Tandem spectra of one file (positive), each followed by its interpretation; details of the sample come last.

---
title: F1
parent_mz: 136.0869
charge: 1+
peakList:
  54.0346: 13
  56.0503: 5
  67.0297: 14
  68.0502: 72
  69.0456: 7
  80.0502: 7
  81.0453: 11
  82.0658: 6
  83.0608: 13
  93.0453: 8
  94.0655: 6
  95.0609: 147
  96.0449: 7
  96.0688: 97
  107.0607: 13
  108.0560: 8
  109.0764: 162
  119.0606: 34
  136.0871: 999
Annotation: The ion is C7H10N3+. RT 17.2 min.
Fragment ions: 54.0346: C3H4N+; 67.0297: C3H3N2+; 68.0502: C4H6N+; 69.0456: C3H5N2+; 80.0502: C5H6N+; 81.0453: C4H5N2+; 83.0608: C4H7N2+; 93.0453: C5H5N2+; 95.0609: C5H7N2+; 107.0607: C6H7N2+; 108.0560: C5H6N3+; 109.0764: C6H9N2+; 119.0606: C7H7N2+; 136.0871: C7H10N3+ (precursor)

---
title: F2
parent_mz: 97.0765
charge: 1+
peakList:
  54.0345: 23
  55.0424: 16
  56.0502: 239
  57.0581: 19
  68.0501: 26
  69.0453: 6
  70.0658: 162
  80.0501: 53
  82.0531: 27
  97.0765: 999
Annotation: The ion is C5H9N2+. RT 17.2 min.
Fragment ions: 54.0345: C3H4N+; 56.0502: C3H6N+; 68.0501: C4H6N+; 70.0658: C4H8N+; 80.0501: C5H6N+; 97.0765: C5H9N2+ (precursor)

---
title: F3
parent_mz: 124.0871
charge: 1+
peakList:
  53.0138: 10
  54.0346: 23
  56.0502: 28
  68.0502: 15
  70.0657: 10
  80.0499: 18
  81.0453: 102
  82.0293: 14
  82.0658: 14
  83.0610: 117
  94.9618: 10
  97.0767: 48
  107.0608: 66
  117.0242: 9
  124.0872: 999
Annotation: The ion is C6H10N3+. RT 17.2 min.
Fragment ions: 53.0138: C2HN2+; 54.0346: C3H4N+; 56.0502: C3H6N+; 68.0502: C4H6N+; 70.0657: C4H8N+; 80.0499: C5H6N+; 81.0453: C4H5N2+; 82.0658: C5H8N+; 83.0610: C4H7N2+; 97.0767: C5H9N2+; 107.0608: C6H7N2+; 124.0872: C6H10N3+ (precursor)

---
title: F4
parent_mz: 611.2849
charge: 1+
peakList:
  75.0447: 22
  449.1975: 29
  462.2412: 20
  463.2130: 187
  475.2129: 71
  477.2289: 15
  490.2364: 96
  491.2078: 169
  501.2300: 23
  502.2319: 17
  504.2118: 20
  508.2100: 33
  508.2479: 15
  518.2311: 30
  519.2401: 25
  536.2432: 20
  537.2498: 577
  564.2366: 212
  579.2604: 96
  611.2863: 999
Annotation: Likely formula C35H38N4O6 ([M+H]+, ion C35H39N4O6+). Likely class: Tetrapyrroles and derivatives. RT 17.2 min.
Fragment ions: 491.2078: C30H27N4O3+; 518.2311: C29H32N3O6+; 519.2401: C32H31N4O3+; 537.2498: C32H33N4O4+; 564.2366: C33H32N4O5+•; 579.2604: C34H35N4O5+; 611.2863: C35H39N4O6+ (precursor)
Possible structures for C35H38N4O6 [M+H]+ (probability): CCC1c2cc3[nH]c4c(c3C)C(=O)C(C(=O)OC)c4c3nc(cc4[nH]c(cc(n2)C1C)c(C(C)=O)c4C)C(C)C3CCC(=O)O, p=0.41; CCc1c(C=O)c2[nH]c1=Cc1[nH]c3c(c1C)C(=O)C(C(=O)OC)C3=C1NC(=Cc3[nH]c(c(C)c3C)C=2)C(C)C1CCC(=O)OC, p=0.07; CCc1c(C)c2[nH]c1=Cc1[nH]c3c(c1C)C(=O)C(C(=O)OC)C3=C1NC(=Cc3[nH]c(c(C=O)c3C)C=2)C(C)C1CCC(=O)OC, p=0.04; CCc1c2[nH]c(c1C)C=C1NC(=C3c4[nH]c(c(C)c4C(=O)C3C(=O)OC)C=c3[nH]c(c(C=O)c3CC)=C2)C(CCC(=O)O)C1C, p=0.04; other, p=0.44

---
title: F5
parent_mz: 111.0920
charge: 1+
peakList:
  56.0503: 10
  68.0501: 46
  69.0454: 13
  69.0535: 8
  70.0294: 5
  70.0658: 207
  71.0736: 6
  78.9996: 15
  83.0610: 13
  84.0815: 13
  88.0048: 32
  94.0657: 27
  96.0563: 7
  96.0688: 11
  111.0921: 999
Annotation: The ion is C6H11N2+. RT 17.2 min.
Fragment ions: 56.0503: C3H6N+; 68.0501: C4H6N+; 69.0454: C3H5N2+; 70.0658: C4H8N+; 83.0610: C4H7N2+; 84.0815: C5H10N+; 94.0657: C6H8N+; 111.0921: C6H11N2+ (precursor)

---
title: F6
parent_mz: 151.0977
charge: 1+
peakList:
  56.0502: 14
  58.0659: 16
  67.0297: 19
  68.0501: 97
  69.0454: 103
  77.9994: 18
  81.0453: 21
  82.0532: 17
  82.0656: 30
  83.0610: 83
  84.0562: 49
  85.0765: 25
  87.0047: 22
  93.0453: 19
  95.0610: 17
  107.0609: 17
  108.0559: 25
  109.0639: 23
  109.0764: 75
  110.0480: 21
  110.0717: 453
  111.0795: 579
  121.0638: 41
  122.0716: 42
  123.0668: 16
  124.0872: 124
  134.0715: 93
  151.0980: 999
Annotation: The ion is C7H11N4+. RT 17.3 min.
Fragment ions: 68.0501: C4H6N+; 69.0454: C3H5N2+; 82.0656: C5H8N+; 83.0610: C4H7N2+; 84.0562: C3H6N3+; 85.0765: C4H9N2+; 108.0559: C5H6N3+; 109.0764: C6H9N2+; 110.0717: C5H8N3+; 122.0716: C6H8N3+; 124.0872: C6H10N3+; 134.0715: C7H8N3+; 151.0980: C7H11N4+ (precursor)

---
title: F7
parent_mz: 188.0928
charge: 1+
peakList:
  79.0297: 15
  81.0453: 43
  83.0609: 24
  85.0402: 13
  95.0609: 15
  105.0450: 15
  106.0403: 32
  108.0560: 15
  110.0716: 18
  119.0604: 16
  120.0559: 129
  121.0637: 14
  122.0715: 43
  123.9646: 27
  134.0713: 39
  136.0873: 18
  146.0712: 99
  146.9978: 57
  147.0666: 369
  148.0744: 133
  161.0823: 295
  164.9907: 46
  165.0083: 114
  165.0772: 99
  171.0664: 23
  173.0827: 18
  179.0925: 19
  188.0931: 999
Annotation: The ion is C9H10N5+. RT 17.3 min.
Fragment ions: 81.0453: C4H5N2+; 83.0609: C4H7N2+; 95.0609: C5H7N2+; 106.0403: C5H4N3+; 110.0716: C5H8N3+; 119.0604: C7H7N2+; 120.0559: C6H6N3+; 122.0715: C6H8N3+; 134.0713: C7H8N3+; 146.0712: C8H8N3+; 147.0666: C7H7N4+; 148.0744: C7H8N4+•; 161.0823: C8H9N4+; 171.0664: C9H7N4+; 188.0931: C9H10N5+ (precursor)

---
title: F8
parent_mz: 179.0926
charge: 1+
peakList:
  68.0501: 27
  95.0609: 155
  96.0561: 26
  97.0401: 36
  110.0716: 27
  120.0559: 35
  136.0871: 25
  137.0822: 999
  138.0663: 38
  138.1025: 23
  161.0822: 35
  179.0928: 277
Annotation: The ion is C8H11N4O+. RT 17.3 min.
Fragment ions: 95.0609: C5H7N2+; 137.0822: C6H9N4+; 179.0928: C8H11N4O+ (precursor)

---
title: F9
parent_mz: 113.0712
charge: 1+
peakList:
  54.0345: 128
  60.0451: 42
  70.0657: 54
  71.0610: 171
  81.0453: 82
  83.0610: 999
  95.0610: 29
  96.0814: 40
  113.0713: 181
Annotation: The ion is C5H9N2O+. RT 17.3 min.
Fragment ions: 54.0345: C3H4N+; 60.0451: C2H6NO+; 70.0657: C4H8N+; 71.0610: C3H7N2+; 81.0453: C4H5N2+; 83.0610: C4H7N2+; 113.0713: C5H9N2O+ (precursor)
Possible structures for C5H8N2O [M+H]+ (probability): 2H-pyrimidin-1-ylmethanol, OCN1C=CC=NC1, p=0.24; N#CCCN1COC1 (in silico), p=0.03; other, p=0.73

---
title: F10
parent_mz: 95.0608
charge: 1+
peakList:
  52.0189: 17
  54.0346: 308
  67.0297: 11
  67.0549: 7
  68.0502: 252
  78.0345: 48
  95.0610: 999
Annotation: The ion is C5H7N2+. RT 17.3 min.
Fragment ions: 52.0189: C3H2N+; 54.0346: C3H4N+; 68.0502: C4H6N+; 78.0345: C5H4N+; 95.0610: C5H7N2+ (precursor)

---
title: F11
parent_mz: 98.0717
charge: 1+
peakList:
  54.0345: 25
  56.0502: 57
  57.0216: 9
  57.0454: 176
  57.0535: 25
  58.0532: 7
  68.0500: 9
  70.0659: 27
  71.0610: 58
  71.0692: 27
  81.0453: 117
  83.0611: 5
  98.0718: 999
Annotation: The ion is C4H8N3+. RT 17.3 min.
Fragment ions: 54.0345: C3H4N+; 56.0502: C3H6N+; 57.0454: C2H5N2+; 71.0610: C3H7N2+; 81.0453: C4H5N2+; 98.0718: C4H8N3+ (precursor)

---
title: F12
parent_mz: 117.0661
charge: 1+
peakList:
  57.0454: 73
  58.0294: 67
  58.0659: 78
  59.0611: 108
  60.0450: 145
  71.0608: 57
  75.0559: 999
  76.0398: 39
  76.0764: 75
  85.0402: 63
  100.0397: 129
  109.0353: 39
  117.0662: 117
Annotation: Likely formula C4H8N2O2 ([M+H]+, ion C4H9N2O2+). Likely class: Carboxylic acids and derivatives. RT 17.3 min.
Fragment ions: 57.0454: C2H5N2+; 58.0294: C2H4NO+; 58.0659: C3H8N+; 59.0611: C2H7N2+; 60.0450: C2H6NO+; 71.0608: C3H7N2+; 75.0559: C2H7N2O+; 85.0402: C3H5N2O+; 100.0397: C4H6NO2+; 117.0662: C4H9N2O2+ (precursor)
Possible structures for C4H8N2O2 [M+H]+ (probability): N-acetyl-2-aminoacetamide, CC(=O)NC(=O)CN, p=0.11; N-Acetylglycinamide, CC(=O)NCC(N)=O, p=0.09; other, p=0.80

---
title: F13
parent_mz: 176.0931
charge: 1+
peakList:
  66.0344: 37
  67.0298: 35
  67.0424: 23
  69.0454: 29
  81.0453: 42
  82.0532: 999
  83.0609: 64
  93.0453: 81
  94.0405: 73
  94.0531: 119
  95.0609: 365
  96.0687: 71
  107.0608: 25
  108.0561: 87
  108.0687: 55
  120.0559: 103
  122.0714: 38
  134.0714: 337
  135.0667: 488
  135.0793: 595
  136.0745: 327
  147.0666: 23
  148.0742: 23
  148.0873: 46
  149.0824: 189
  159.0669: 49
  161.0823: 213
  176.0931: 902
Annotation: The ion is C8H10N5+. RT 17.3 min.
Fragment ions: 81.0453: C4H5N2+; 83.0609: C4H7N2+; 93.0453: C5H5N2+; 94.0405: C4H4N3+; 94.0531: C5H6N2+•; 95.0609: C5H7N2+; 108.0561: C5H6N3+; 120.0559: C6H6N3+; 134.0714: C7H8N3+; 135.0667: C6H7N4+; 135.0793: C7H9N3+•; 136.0745: C6H8N4+•; 149.0824: C7H9N4+; 159.0669: C8H7N4+; 176.0931: C8H10N5+ (precursor)

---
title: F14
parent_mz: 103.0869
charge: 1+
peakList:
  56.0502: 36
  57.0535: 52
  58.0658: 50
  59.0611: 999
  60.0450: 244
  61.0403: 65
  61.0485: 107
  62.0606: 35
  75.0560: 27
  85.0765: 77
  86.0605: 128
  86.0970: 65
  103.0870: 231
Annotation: Likely formula C4H10N2O ([M+H]+, ion C4H11N2O+). RT 17.3 min.
Fragment ions: 58.0658: C3H8N+; 59.0611: C2H7N2+; 60.0450: C2H6NO+; 85.0765: C4H9N2+; 86.0605: C4H8NO+; 103.0870: C4H11N2O+ (precursor)
Possible structures for C4H10N2O [M+H]+ (probability): 2,5-dimethyl-1,3,4-oxadiazolidine, CC1NNC(C)O1, p=0.09; 3,5-dimethyl-1,2,4-oxadiazolidine, CC1NOC(C)N1, p=0.03; other, p=0.88

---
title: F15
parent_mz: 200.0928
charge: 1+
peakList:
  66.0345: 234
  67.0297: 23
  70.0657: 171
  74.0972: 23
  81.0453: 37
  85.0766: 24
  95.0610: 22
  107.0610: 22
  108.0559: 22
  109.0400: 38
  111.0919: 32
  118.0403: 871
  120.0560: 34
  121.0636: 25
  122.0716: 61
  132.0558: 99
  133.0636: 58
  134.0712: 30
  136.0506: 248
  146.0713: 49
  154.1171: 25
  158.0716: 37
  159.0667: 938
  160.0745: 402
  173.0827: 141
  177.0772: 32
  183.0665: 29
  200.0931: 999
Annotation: The ion is C10H10N5+. RT 17.3 min.
Fragment ions: 66.0345: C4H4N+; 118.0403: C6H4N3+; 122.0716: C6H8N3+; 132.0558: C7H6N3+; 146.0713: C8H8N3+; 159.0667: C8H7N4+; 160.0745: C8H8N4+•; 173.0827: C9H9N4+; 200.0931: C10H10N5+ (precursor)

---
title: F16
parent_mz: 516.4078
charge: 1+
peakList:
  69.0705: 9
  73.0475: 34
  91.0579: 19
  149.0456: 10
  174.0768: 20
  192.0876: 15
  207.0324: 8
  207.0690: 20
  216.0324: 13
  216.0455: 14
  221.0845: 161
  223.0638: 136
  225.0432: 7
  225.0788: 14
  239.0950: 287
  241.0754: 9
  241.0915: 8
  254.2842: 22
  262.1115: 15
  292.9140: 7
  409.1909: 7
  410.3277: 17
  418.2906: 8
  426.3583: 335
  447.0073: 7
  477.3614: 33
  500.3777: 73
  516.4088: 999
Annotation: Ion C29H58NO4S+; neutral C29H57NO4S, RDBE 2; structure open. RT 17.3 min.
Fragment ions: 91.0579: C4H11S+; 174.0768: C7H12NO4+; 207.0690: C8H15O4S+; 221.0845: C9H17O4S+; 254.2842: C17H36N+; 262.1115: C11H20NO4S+; 410.3277: C24H44NO4+; 426.3583: C25H48NO4+; 500.3777: C28H54NO4S+; 516.4088: C29H58NO4S+ (precursor)

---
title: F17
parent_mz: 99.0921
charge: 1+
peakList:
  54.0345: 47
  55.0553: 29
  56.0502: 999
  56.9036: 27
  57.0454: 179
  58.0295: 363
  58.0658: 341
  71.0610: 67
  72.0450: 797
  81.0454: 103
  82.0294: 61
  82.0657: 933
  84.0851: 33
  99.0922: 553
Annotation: The ion is C5H11N2+. RT 17.3 min.
Fragment ions: 54.0345: C3H4N+; 56.0502: C3H6N+; 57.0454: C2H5N2+; 58.0658: C3H8N+; 71.0610: C3H7N2+; 82.0657: C5H8N+; 99.0922: C5H11N2+ (precursor)

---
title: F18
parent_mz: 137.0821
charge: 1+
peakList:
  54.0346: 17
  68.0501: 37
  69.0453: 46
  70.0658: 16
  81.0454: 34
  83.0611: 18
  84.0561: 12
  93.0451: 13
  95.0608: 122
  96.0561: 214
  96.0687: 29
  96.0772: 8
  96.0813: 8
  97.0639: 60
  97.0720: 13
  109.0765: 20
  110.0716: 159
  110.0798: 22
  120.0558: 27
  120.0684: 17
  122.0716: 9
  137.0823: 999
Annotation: The ion is C6H9N4+. RT 17.3 min.
Fragment ions: 54.0346: C3H4N+; 68.0501: C4H6N+; 69.0453: C3H5N2+; 70.0658: C4H8N+; 81.0454: C4H5N2+; 83.0611: C4H7N2+; 84.0561: C3H6N3+; 93.0451: C5H5N2+; 95.0608: C5H7N2+; 96.0561: C4H6N3+; 110.0716: C5H8N3+; 120.0558: C6H6N3+; 137.0823: C6H9N4+ (precursor)

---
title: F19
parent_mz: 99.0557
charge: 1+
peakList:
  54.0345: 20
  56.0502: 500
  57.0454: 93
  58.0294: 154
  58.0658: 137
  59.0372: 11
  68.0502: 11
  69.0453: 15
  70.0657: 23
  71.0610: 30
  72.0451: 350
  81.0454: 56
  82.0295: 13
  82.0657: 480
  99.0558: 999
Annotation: The ion is C4H7N2O+. RT 17.3 min.
Fragment ions: 56.0502: C3H6N+; 57.0454: C2H5N2+; 58.0294: C2H4NO+; 71.0610: C3H7N2+; 72.0451: C3H6NO+; 81.0454: C4H5N2+; 99.0558: C4H7N2O+ (precursor)

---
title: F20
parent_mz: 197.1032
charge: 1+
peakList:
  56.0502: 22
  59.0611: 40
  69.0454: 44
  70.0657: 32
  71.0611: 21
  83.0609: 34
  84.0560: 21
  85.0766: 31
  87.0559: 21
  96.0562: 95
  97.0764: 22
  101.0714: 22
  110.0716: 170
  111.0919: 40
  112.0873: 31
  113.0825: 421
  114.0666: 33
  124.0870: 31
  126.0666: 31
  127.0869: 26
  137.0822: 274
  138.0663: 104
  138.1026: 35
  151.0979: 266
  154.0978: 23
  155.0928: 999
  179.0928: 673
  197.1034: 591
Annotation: Likely formula C8H12N4O2 ([M+H]+, ion C8H13N4O2+). RT 17.3 min.
Fragment ions: 59.0611: C2H7N2+; 69.0454: C3H5N2+; 96.0562: C4H6N3+; 110.0716: C5H8N3+; 111.0919: C6H11N2+; 113.0825: C4H9N4+; 137.0822: C6H9N4+; 138.0663: C6H8N3O+; 151.0979: C7H11N4+; 155.0928: C6H11N4O+; 179.0928: C8H11N4O+; 197.1034: C8H13N4O2+ (precursor)

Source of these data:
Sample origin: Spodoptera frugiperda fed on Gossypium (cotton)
Instrument: Q Exactive
Preparation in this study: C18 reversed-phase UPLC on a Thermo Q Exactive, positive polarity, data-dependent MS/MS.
Material: larval midgut content
Method: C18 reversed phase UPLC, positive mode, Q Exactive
Study: Massive Cotton pos gutcontent faeces
MassIVE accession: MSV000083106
